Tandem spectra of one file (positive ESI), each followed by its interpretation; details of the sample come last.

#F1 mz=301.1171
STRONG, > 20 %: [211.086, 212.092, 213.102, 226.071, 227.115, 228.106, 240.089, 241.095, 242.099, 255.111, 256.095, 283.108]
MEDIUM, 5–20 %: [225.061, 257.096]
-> Ion formula C16H17N2O4+; adduct and structure open. (p = 1.00). It comes off at 3.3 min.
Annotated peaks: 283.108 C16H15N2O3+; 256.095 C15H14NO3+; 255.111 C15H15N2O2+; 241.095 C14H13N2O2+; 213.102 C13H13N2O+; 212.092 C10H14NO4+; 211.086 C13H11N2O+
Candidates for C16H16N2O4 [M+H]+, with the chance of each: C=CC1=C(C)C(=CC2=NC(=O)C(CCC(=O)O)=C2C)NC1=O: 14%; CCc1cc(=O)n(C)c2c1C(=O)C1=C(NC(O)C=C1C)C2=O: 4%; none of these: 82%

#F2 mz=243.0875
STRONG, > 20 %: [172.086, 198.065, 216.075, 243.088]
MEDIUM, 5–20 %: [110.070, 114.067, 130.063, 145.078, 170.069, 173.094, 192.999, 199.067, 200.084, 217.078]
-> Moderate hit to lumichrome, Cc1cc2nc3[nH]c(=O)[nH]c(=O)c3nc2cc1C; C12H10N4O2 as [M+H]+. The formula is firmer than the structure. Belongs to Pteridines and derivatives. It comes off at 3.4 min.
Annotated peaks: 243.088 C12H11N4O2+ (precursor); 216.075 C11H10N3O2+; 200.084 C11H10N3O+; 198.065 C11H8N3O+; 172.086 C10H10N3+; 130.063 C9H8N+

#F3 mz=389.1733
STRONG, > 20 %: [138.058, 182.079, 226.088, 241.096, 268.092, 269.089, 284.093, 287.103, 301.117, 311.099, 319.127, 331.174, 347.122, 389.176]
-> Unknown. It comes off at 3.7 min.

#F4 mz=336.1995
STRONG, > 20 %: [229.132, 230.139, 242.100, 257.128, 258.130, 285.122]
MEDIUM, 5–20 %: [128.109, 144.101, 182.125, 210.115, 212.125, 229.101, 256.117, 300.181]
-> Unassigned. It comes off at 3.7 min.

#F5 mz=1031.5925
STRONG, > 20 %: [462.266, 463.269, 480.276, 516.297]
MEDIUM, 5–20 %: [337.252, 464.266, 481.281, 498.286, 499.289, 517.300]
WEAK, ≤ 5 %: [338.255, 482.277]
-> Ion formula C52H91N2O14S2+; adduct and structure open. Likely class: Steroids and steroid derivatives. (p = 1.00). It comes off at 3.7 min.
Candidates for C26H45NO7S [2M+H]+, with the chance of each: Taurocholic acid, CC(CCC(=O)NCCS(=O)(=O)O)C1CCC2C3C(O)CC4CC(O)CCC4(C)C3CC(O)C12C: 30%; CC1CC(O)CC2CC(O)C3C(CC(O)C4(C)C(C(C)CCC(=O)NCCS(=O)(=O)O)CCC34)C12: 3%; none of these: 67%

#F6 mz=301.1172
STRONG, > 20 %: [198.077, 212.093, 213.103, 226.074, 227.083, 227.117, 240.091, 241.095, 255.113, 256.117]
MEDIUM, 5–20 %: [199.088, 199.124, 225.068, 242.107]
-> Likely formula C16H16N2O4 ([M+H]+, ion C16H17N2O4+). (p = 0.86). It comes off at 4.1 min.
Annotated peaks: 255.113 C15H15N2O2+; 241.095 C14H13N2O2+; 227.117 C14H15N2O+; 227.083 C13H11N2O2+; 225.068 C13H9N2O2+; 213.103 C13H13N2O+; 212.093 C10H14NO4+; 199.124 C13H15N2+; 199.088 C12H11N2O+; 198.077 C9H12NO4+

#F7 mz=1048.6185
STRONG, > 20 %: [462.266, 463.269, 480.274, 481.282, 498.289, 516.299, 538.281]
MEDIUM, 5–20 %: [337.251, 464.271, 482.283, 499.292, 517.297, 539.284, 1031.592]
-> Ion formula C52H94N3O14S2+; adduct and structure open. This ion alone may not settle the call. (p = 0.98). It comes off at 4.2 min.
Annotated peaks: 1031.592 C52H91N2O14S2+

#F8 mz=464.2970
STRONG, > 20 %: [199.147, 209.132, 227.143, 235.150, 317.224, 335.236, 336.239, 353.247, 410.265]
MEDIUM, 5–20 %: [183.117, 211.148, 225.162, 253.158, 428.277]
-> Ion formula C26H42NO6+; adduct and structure open. Likely class: Steroids and steroid derivatives. (p = 1.00). It comes off at 4.3 min.
Annotated peaks: 428.277 C26H38NO4+; 353.247 C24H33O2+; 335.236 C24H31O+; 317.224 C24H29+; 253.158 C18H21O+; 235.150 C18H19+; 227.143 C16H19O+; 225.162 C17H21+; 211.148 C16H19+; 209.132 C16H17+; 199.147 C15H19+; 183.117 C14H15+

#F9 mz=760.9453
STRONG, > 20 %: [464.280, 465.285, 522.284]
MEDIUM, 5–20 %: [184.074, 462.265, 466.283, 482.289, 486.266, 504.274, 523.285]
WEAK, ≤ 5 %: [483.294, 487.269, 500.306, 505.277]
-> Unknown. It comes off at 4.5 min.

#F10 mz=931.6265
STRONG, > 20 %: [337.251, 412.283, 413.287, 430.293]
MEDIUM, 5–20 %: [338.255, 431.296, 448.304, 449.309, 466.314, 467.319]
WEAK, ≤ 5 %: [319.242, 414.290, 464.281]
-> Ion formula C52H87N2O12+; adduct and structure open. Likely class: Steroids and steroid derivatives. (p = 1.00). It comes off at 4.6 min.
Annotated peaks: 448.304 C26H42NO5+; 430.293 C26H40NO4+; 412.283 C26H38NO3+
Candidates for C26H43NO6 [2M+H]+, with the chance of each: glycocholic acid, CC(CCC(=O)NCC(=O)O)C1CCC2C3C(O)CC4CC(O)CCC4(C)C3CC(O)C12C: 30%; none of these: 70%

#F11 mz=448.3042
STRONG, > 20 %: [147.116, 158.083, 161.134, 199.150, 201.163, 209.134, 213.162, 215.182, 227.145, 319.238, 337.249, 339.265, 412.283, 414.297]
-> Ion formula C26H42NO5+; adduct and structure open. Likely class: Steroids and steroid derivatives. (p = 1.00). It comes off at 4.6 min.
Annotated peaks: 412.283 C26H38NO3+; 339.265 C24H35O+; 337.249 C24H33O+; 319.238 C24H31+; 227.145 C16H19O+; 213.162 C16H21+; 209.134 C16H17+; 201.163 C15H21+; 199.150 C15H19+; 161.134 C12H17+; 158.083 C7H12NO3+; 147.116 C11H15+

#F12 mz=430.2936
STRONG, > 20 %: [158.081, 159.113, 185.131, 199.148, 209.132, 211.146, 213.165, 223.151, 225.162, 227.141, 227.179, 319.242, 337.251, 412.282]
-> Ion formula C26H40NO4+; adduct and structure open. Likely class: Steroids and steroid derivatives. (p = 1.00). It comes off at 4.7 min.
Annotated peaks: 412.282 C26H38NO3+; 337.251 C24H33O+; 319.242 C24H31+; 227.179 C17H23+; 227.141 C16H19O+; 225.162 C17H21+; 213.165 C16H21+; 211.146 C16H19+; 209.132 C16H17+; 199.148 C15H19+; 185.131 C14H17+; 158.081 C7H12NO3+

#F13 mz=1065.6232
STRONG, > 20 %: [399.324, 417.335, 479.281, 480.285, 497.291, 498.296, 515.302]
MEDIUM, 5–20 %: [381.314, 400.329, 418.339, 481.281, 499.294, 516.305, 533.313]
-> Ion formula C54H97O16S2+; adduct and structure open. Likely class: Steroids and steroid derivatives. (p = 1.00). It comes off at 4.8 min.
Annotated peaks: 381.314 C27H41O+
Candidates for C27H48O8S [2M+H]+, with the chance of each: 5b-Cyprinol sulfate, CC(CCCC(CO)COS(=O)(=O)O)C1CCC2C3C(O)CC4CC(O)CCC4(C)C3CC(O)C12C: 24%; CC(CCCC(CO)COS(=O)(=O)O)C1CCC2C3C(O)CC4CC(O)CCC4(C)C3C(O)CC12C: 7%; CC(CCCC(C)(O)COS(=O)(=O)O)C1CCC2C3C(O)CC4CC(O)CCC4(C)C3CC(O)C12C: 3%; none of these: 66%

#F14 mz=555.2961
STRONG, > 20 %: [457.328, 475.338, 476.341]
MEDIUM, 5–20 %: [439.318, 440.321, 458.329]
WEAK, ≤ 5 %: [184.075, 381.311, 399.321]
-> Likely formula C27H48O8S ([M+Na]+, ion C27H48NaO8S+). Likely class: Steroids and steroid derivatives. (p = 0.99). It comes off at 4.8 min.
Annotated peaks: 475.338 C27H48NaO5+; 457.328 C27H46NaO4+; 439.318 C24H48NaO3S+

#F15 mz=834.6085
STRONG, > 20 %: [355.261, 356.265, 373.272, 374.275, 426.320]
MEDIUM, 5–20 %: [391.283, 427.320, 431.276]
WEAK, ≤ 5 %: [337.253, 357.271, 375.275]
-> Ion formula C48H84NO10+; adduct and structure open. Likely class: Steroids and steroid derivatives. (p = 0.97). It comes off at 5.0 min.
Annotated peaks: 427.320 C28H43O3+; 426.320 C24H44NO5+; 391.283 C24H39O4+; 373.272 C24H37O3+; 355.261 C24H35O2+

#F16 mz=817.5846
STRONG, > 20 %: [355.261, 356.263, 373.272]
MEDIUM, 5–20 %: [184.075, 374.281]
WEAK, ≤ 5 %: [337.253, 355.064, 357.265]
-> Ion formula C48H81O10+; adduct and structure open. Likely class: Steroids and steroid derivatives. (p = 1.00). It comes off at 5.0 min.
Annotated peaks: 373.272 C24H37O3+; 355.261 C24H35O2+; 337.253 C24H33O+
Candidates for C24H40O5 [2M+H]+, with the chance of each: cholic acid, CC(CCC(=O)O)C1CCC2C3C(O)CC4CC(O)CCC4(C)C3CC(O)C12C: 30%; none of these: 70%

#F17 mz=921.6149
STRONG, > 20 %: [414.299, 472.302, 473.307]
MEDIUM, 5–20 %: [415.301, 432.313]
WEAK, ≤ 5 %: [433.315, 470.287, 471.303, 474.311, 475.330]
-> Ion formula C52H86N2NaO10+; adduct and structure open. Likely class: Steroids and steroid derivatives. (p = 0.99). It comes off at 5.1 min.

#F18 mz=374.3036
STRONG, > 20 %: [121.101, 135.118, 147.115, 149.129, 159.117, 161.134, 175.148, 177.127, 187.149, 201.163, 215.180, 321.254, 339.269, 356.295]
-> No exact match. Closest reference: glycodeoxycholic acid, CC(CCC(=O)NCC(=O)O)C1CCC2C3CCC4CC(O)CCC4(C)C3CC(O)C12C ([M+H-H2O]+ 432.3108), shifted by -58.0055 (-C2H2O2). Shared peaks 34, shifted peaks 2. Ion formula C24H40NO2+. The scaffold is a hypothesis. It comes off at 5.1 min.
Annotated peaks: 356.295 C24H38NO+; 339.269 C24H35O+; 215.180 C16H23+; 201.163 C15H21+; 187.149 C14H19+; 177.127 C12H17O+; 175.148 C13H19+; 161.134 C12H17+; 159.117 C12H15+; 147.115 C11H15+; 135.118 C10H15+; 121.101 C9H13+

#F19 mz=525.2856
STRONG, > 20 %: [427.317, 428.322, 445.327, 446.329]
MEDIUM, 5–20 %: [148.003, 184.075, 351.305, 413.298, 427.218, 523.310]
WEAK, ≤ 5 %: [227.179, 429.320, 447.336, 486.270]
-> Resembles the [M+Na]+ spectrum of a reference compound (CC(CCC(CCO)OS(=O)(=O)O)C1CCC2C3C(O)CC4CC(O)CCC4(C)C3CC(O)C12C, m/z 541.2806); the precursor differs by -O. 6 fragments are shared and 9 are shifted. Ion C26H46NaO7S+, neutral C26H46O7S. The scaffold is a hypothesis. It comes off at 5.1 min.
Annotated peaks: 445.327 C26H46NaO4+; 427.317 C26H44NaO3+; 413.298 C25H42NaO3+

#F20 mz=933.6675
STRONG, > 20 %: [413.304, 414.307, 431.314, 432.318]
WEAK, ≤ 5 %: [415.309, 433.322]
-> Ion formula C54H93O12+; adduct and structure open. Likely class: Steroids and steroid derivatives. (p = 0.99). It comes off at 5.2 min.
Annotated peaks: 431.314 C27H43O4+; 413.304 C27H41O3+
Candidates for C27H46O6 [2M+H]+, with the chance of each: CC(CCC(O)C(C)C(=O)O)C1CCC2C3C(O)CC4CC(O)CCC4(C)C3CC(O)C12C: 30%; CC(CCCC(C)(O)C(=O)O)C1CCC2C3C(O)CC4CC(O)CCC4(C)C3CC(O)C12C: 8%; CC(CCCC(CO)C(=O)O)C1CCC2C3C(O)CC4CC(O)CCC4(C)C3CC(O)C12C: 6%; CC(CCCC(C)C1C(O)CC2C3C(O)CC4CC(O)CCC4(C)C3CC(O)C21C)C(=O)O: 4%; none of these: 52%

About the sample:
Source given for the study: animalia
Mass spectrometer: maXis
Preparation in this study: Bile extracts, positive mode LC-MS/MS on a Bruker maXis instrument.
Material: bile
Method: positive mode LC-MS/MS, maXis
Project: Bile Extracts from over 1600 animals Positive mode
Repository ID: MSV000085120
